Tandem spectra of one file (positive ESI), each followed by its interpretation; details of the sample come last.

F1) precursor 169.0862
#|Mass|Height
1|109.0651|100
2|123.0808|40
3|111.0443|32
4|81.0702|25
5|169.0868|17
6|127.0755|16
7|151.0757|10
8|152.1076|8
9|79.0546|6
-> Ion formula C9H13O3+; adduct and structure open. Retention time: 106 s.
Assigned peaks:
  m/z 79.0546 C6H7+
  m/z 81.0702 C6H9+
  m/z 109.0651 C7H9O+
  m/z 111.0443 C6H7O2+
  m/z 127.0755 C7H11O2+
  m/z 151.0757 C9H11O2+
  m/z 169.0868 C9H13O3+ precursor

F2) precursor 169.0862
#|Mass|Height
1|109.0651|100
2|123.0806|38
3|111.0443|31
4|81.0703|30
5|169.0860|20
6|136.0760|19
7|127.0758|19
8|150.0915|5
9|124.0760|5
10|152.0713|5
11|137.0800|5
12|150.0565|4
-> Ion formula C9H13O3+; adduct and structure open. Retention time: 81 s.
Assigned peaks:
  m/z 81.0703 C6H9+
  m/z 109.0651 C7H9O+
  m/z 111.0443 C6H7O2+
  m/z 127.0758 C7H11O2+
  m/z 169.0860 C9H13O3+ precursor

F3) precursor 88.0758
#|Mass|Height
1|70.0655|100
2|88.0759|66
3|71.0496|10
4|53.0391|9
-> C4H10NO+; most likely C4H9NO as [M+H]+. No structure assigned. Retention time: 86 s.
Assigned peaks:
  m/z 53.0391 C4H5+
  m/z 70.0655 C4H8N+
  m/z 71.0496 C4H7O+
  m/z 88.0759 C4H10NO+ precursor
Chance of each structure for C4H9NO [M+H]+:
  3-iminobutan-2-ol, CC(=N)C(C)O 12%
  4-iminobutan-2-ol, CC(O)CC=N 8%
  4-iminobutan-1-ol, N=CCCCO 5%
  not listed 75%

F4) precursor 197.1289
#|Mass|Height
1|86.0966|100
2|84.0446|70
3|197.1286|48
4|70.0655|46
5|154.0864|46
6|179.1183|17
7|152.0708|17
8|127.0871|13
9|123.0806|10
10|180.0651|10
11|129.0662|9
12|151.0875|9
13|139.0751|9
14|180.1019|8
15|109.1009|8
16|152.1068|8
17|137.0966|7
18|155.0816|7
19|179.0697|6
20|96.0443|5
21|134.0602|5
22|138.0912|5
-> Ion formula C10H17N2O2+; adduct and structure open. Retention time: 88 s.
Assigned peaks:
  m/z 70.0655 C4H8N+
  m/z 84.0446 C4H6NO+
  m/z 86.0966 C5H12N+
  m/z 96.0443 C5H6NO+
  m/z 109.1009 C8H13+
  m/z 127.0871 C6H11N2O+
  m/z 129.0662 C5H9N2O2+
  m/z 134.0602 C8H8NO+
  m/z 137.0966 C9H13O+
  m/z 138.0912 C8H12NO+
  m/z 139.0751 C8H11O2+
  m/z 151.0875 C8H11N2O+
  m/z 152.0708 C8H10NO2+
  m/z 152.1068 C9H14NO+
  m/z 154.0864 C8H12NO2+
  m/z 155.0816 C7H11N2O2+
  m/z 179.1183 C10H15N2O+
  m/z 180.1019 C10H14NO2+
  m/z 197.1286 C10H17N2O2+ precursor

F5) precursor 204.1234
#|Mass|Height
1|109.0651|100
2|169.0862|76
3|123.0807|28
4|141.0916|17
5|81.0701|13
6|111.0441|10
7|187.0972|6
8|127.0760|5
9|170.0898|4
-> Ion formula C9H18NO4+; adduct and structure open. Retention time: 85 s.
Assigned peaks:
  m/z 81.0701 C6H9+
  m/z 109.0651 C7H9O+
  m/z 111.0441 C6H7O2+
  m/z 127.0760 C7H11O2+
  m/z 141.0916 C8H13O2+
  m/z 169.0862 C9H13O3+
  m/z 187.0972 C9H15O4+

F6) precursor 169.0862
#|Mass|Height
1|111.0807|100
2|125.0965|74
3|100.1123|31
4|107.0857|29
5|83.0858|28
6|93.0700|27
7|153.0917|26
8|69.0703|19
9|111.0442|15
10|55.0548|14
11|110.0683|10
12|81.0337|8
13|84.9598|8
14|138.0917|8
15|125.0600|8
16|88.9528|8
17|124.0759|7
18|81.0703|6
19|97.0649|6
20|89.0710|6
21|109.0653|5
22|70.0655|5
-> Ion formula C9H13O3+; adduct and structure open. Retention time: 100 s.
Assigned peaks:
  m/z 55.0548 C4H7+
  m/z 69.0703 C5H9+
  m/z 81.0337 C5H5O+
  m/z 81.0703 C6H9+
  m/z 83.0858 C6H11+
  m/z 93.0700 C7H9+
  m/z 97.0649 C6H9O+
  m/z 107.0857 C8H11+
  m/z 109.0653 C7H9O+
  m/z 111.0442 C6H7O2+
  m/z 111.0807 C7H11O+
  m/z 125.0600 C7H9O2+
  m/z 125.0965 C8H13O+

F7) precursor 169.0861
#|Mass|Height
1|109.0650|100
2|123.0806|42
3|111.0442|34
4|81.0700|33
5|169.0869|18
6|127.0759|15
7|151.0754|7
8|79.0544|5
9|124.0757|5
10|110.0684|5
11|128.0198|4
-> Ion formula C9H13O3+; adduct and structure open. Retention time: 91 s.
Assigned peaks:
  m/z 79.0544 C6H7+
  m/z 81.0700 C6H9+
  m/z 109.0650 C7H9O+
  m/z 111.0442 C6H7O2+
  m/z 127.0759 C7H11O2+
  m/z 151.0754 C9H11O2+
  m/z 169.0869 C9H13O3+ precursor

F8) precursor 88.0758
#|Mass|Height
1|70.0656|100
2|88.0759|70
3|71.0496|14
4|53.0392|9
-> C4H10NO+; most likely C4H9NO as [M+H]+. No structure assigned. Retention time: 103 s.
Assigned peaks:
  m/z 53.0392 C4H5+
  m/z 70.0656 C4H8N+
  m/z 71.0496 C4H7O+
  m/z 88.0759 C4H10NO+ precursor
Chance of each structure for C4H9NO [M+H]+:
  3-iminobutan-2-ol, CC(=N)C(C)O 6%
  4-iminobutan-2-ol, CC(O)CC=N 6%
  4-iminobutan-1-ol, N=CCCCO 5%
  not listed 83%

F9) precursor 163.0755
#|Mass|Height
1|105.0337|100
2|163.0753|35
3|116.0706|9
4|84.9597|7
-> Ion formula C10H11O2+; adduct and structure open. Retention time: 93 s.
Assigned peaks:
  m/z 105.0337 C7H5O+
  m/z 163.0753 C10H11O2+ precursor
Chance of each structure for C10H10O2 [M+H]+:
  Benzoylacetone, CC(=O)CC(=O)c1ccccc1 48%
  Allyl benzoate, C=CCOC(=O)c1ccccc1 10%
  not listed 42%

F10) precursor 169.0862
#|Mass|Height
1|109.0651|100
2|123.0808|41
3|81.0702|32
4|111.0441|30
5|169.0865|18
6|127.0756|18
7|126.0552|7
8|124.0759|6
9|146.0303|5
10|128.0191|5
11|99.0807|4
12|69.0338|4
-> Ion formula C9H13O3+; adduct and structure open. Retention time: 101 s.
Assigned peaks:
  m/z 69.0338 C4H5O+
  m/z 81.0702 C6H9+
  m/z 99.0807 C6H11O+
  m/z 109.0651 C7H9O+
  m/z 111.0441 C6H7O2+
  m/z 127.0756 C7H11O2+
  m/z 169.0865 C9H13O3+ precursor

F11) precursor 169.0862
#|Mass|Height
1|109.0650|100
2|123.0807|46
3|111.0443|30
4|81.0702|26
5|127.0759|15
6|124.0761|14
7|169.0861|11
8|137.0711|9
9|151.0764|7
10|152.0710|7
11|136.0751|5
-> Ion formula C9H13O3+; adduct and structure open. Retention time: 86 s.
Assigned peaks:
  m/z 81.0702 C6H9+
  m/z 109.0650 C7H9O+
  m/z 111.0443 C6H7O2+
  m/z 127.0759 C7H11O2+
  m/z 151.0764 C9H11O2+
  m/z 169.0861 C9H13O3+ precursor

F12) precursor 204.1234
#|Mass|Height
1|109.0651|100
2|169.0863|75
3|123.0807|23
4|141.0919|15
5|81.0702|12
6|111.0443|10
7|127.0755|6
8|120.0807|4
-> Ion formula C9H18NO4+; adduct and structure open. Retention time: 101 s.
Assigned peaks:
  m/z 81.0702 C6H9+
  m/z 109.0651 C7H9O+
  m/z 111.0443 C6H7O2+
  m/z 127.0755 C7H11O2+
  m/z 141.0919 C8H13O2+
  m/z 169.0863 C9H13O3+

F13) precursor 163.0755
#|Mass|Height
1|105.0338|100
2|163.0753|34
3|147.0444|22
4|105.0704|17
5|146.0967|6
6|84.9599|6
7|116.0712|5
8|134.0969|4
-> Ion formula C10H11O2+; adduct and structure open. Retention time: 87 s.
Assigned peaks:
  m/z 105.0338 C7H5O+
  m/z 105.0704 C8H9+
  m/z 147.0444 C9H7O2+
  m/z 163.0753 C10H11O2+ precursor

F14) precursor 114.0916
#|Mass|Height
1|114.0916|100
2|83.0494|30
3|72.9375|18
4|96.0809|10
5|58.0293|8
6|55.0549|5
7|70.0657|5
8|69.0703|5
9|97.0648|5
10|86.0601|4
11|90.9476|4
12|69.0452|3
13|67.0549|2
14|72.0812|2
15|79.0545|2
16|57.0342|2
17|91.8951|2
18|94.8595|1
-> Ion formula C6H12NO+; adduct and structure open. Possibly formed in the source. Retention time: 82 s.
Assigned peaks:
  m/z 55.0549 C4H7+
  m/z 57.0342 C3H5O+
  m/z 58.0293 C2H4NO+
  m/z 67.0549 C5H7+
  m/z 69.0703 C5H9+
  m/z 70.0657 C4H8N+
  m/z 72.0812 C4H10N+
  m/z 79.0545 C6H7+
  m/z 83.0494 C5H7O+
  m/z 86.0601 C4H8NO+
  m/z 96.0809 C6H10N+
  m/z 97.0648 C6H9O+
  m/z 114.0916 C6H12NO+ precursor

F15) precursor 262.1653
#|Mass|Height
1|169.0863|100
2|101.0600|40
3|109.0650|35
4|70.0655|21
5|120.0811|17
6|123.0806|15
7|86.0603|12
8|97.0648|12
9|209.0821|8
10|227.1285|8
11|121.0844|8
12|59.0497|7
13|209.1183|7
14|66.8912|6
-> Tentative composition C12H24NO5+. Retention time: 98 s.
Assigned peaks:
  m/z 59.0497 C3H7O+
  m/z 97.0648 C6H9O+
  m/z 101.0600 C5H9O2+
  m/z 109.0650 C7H9O+
  m/z 169.0863 C9H13O3+
  m/z 209.1183 C12H17O3+
  m/z 227.1285 C12H19O4+

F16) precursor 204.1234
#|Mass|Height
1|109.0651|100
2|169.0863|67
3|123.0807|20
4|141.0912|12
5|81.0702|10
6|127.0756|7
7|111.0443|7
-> Ion formula C9H18NO4+; adduct and structure open. Retention time: 106 s.
Assigned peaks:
  m/z 81.0702 C6H9+
  m/z 109.0651 C7H9O+
  m/z 111.0443 C6H7O2+
  m/z 127.0756 C7H11O2+
  m/z 141.0912 C8H13O2+
  m/z 169.0863 C9H13O3+

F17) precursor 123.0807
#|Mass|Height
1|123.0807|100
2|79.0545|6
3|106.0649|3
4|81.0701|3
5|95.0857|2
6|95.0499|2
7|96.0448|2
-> Ion formula C8H11O+; adduct and structure open. Retention time: 96 s.
Assigned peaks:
  m/z 79.0545 C6H7+
  m/z 81.0701 C6H9+
  m/z 95.0499 C6H7O+
  m/z 95.0857 C7H11+
Chance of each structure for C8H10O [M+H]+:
  bicyclo[4.1.0]hept-2-ene-7-carbaldehyde, O=CC1C2C=CCCC12 4%
  3-ethynoxycyclohexene, C#COC1C=CCCC1 4%
  3-ethylidenehex-4-yn-2-one, CC#CC(=CC)C(C)=O 3%
  not listed 89%

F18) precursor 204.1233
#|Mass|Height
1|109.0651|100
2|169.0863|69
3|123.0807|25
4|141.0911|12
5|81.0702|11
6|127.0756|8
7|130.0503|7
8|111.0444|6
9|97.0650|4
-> Ion formula C9H18NO4+; adduct and structure open. Retention time: 96 s.
Assigned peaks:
  m/z 81.0702 C6H9+
  m/z 97.0650 C6H9O+
  m/z 109.0651 C7H9O+
  m/z 111.0444 C6H7O2+
  m/z 127.0756 C7H11O2+
  m/z 141.0911 C8H13O2+
  m/z 169.0863 C9H13O3+

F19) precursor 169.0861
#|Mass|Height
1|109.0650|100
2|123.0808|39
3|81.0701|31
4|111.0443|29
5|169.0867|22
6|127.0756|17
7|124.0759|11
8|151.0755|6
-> Ion formula C9H13O3+; adduct and structure open. Retention time: 96 s.
Assigned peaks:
  m/z 81.0701 C6H9+
  m/z 109.0650 C7H9O+
  m/z 111.0443 C6H7O2+
  m/z 127.0756 C7H11O2+
  m/z 151.0755 C9H11O2+
  m/z 169.0867 C9H13O3+ precursor

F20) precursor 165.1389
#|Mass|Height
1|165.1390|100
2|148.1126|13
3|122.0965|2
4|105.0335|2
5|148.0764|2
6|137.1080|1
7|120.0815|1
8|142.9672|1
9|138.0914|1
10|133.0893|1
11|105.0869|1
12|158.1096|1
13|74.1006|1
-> Ion formula C10H17N2+; adduct and structure open. Retention time: 102 s.
Assigned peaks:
  m/z 120.0815 C8H10N+
  m/z 122.0965 C8H12N+
  m/z 137.1080 C8H13N2+
  m/z 148.1126 C10H14N+
  m/z 165.1390 C10H17N2+ precursor

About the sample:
Species: Homo sapiens
Acquired on: Q Exactive
Study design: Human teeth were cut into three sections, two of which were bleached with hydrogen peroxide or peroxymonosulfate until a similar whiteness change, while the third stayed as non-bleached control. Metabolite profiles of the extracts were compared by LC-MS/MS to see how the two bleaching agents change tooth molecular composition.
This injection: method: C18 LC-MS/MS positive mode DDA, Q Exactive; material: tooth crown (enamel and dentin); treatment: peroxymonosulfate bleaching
Project: phase 3 300 human teeth samples
Keywords: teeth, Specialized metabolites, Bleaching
